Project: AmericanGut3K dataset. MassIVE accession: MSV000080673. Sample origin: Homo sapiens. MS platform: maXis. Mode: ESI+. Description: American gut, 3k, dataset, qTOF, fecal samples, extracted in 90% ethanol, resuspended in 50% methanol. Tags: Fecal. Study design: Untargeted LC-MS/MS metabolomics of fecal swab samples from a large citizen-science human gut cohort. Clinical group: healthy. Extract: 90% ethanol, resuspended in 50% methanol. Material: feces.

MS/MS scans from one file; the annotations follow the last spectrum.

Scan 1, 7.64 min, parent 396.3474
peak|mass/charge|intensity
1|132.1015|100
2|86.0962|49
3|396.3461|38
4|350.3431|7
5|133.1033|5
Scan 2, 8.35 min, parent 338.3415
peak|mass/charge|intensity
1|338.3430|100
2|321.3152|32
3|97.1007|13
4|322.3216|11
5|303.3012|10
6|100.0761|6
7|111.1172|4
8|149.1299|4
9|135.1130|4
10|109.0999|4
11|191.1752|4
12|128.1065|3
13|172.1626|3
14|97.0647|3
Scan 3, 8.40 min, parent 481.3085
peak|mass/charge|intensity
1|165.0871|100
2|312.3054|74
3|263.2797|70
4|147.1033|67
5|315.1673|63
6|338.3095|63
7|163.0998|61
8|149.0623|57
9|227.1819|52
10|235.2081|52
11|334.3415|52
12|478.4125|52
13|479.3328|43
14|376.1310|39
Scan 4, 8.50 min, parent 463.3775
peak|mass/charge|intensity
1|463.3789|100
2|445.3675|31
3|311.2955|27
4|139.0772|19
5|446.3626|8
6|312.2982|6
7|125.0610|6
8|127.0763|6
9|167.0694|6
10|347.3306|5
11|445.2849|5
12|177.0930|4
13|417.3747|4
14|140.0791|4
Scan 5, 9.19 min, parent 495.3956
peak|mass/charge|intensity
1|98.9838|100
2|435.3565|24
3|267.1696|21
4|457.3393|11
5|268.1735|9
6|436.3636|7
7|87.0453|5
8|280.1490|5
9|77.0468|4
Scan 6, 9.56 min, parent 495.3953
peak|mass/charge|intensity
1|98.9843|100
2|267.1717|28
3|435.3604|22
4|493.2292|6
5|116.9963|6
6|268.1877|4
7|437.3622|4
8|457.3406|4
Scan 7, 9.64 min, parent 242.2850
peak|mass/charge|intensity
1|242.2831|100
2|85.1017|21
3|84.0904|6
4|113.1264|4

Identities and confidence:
1 (396.3474): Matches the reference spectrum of FA 18:1 amide of leucine: C24H45NO3, ion [M+H]+. Class: N-acyl amide.
Peak formulas, by exact mass: m/z 86.0962 C5H12N+; m/z 132.1015 C6H14NO2+; m/z 350.3431 C23H44NO+ (CH2O2 lost); m/z 396.3461 C24H46NO3+ (precursor)
2 (338.3415): Ion C22H44NO+, likely [M+H]+ of C22H43NO; structure open. Class: Fatty Acyls.
Peak formulas, by exact mass: m/z 97.0647 C6H9O+; m/z 97.1007 C7H13+; m/z 100.0761 C5H10NO+; m/z 109.0999 C8H13+; m/z 111.1172 C8H15+; m/z 128.1065 C7H14NO+; m/z 321.3152 C22H41O+ (NH3 lost); m/z 338.3430 C22H44NO+ (precursor)
3 (481.3085): Not annotated.
4 (463.3775): Ion formula C29H51O4+; adduct and structure open.
Peak formulas, by exact mass: m/z 167.0694 C9H11O3+; m/z 311.2955 C20H39O2+; m/z 347.3306 C24H43O+; m/z 445.3675 C29H49O3+ (H2O lost); m/z 463.3789 C29H51O4+ (precursor)
Ranked candidates for C29H50O4 [M+H]+: Alpha-Tocospiro A, CC(=O)C1(O)C(C)=C(C)C(=O)C12CCC(C)(CCCC(C)CCCC(C)CCCC(C)C)O2: 0.14; (3beta,22R,23R,24S)-3,22,23-Trihydroxystigmastan-6-one, CCC(C(C)C)C(O)C(O)C(C)C1CCC2C3CC(=O)C4CC(O)CCC4(C)C3CCC12C: 0.05; something else: 0.81
5 (495.3956): Unknown.
6 (495.3953): No confident match or formula.
7 (242.2850): Ion formula C16H36N+; adduct and structure open. Class: Organonitrogen compounds.
Peak formulas, by exact mass: m/z 85.1017 C6H13+; m/z 242.2831 C16H36N+ (precursor)
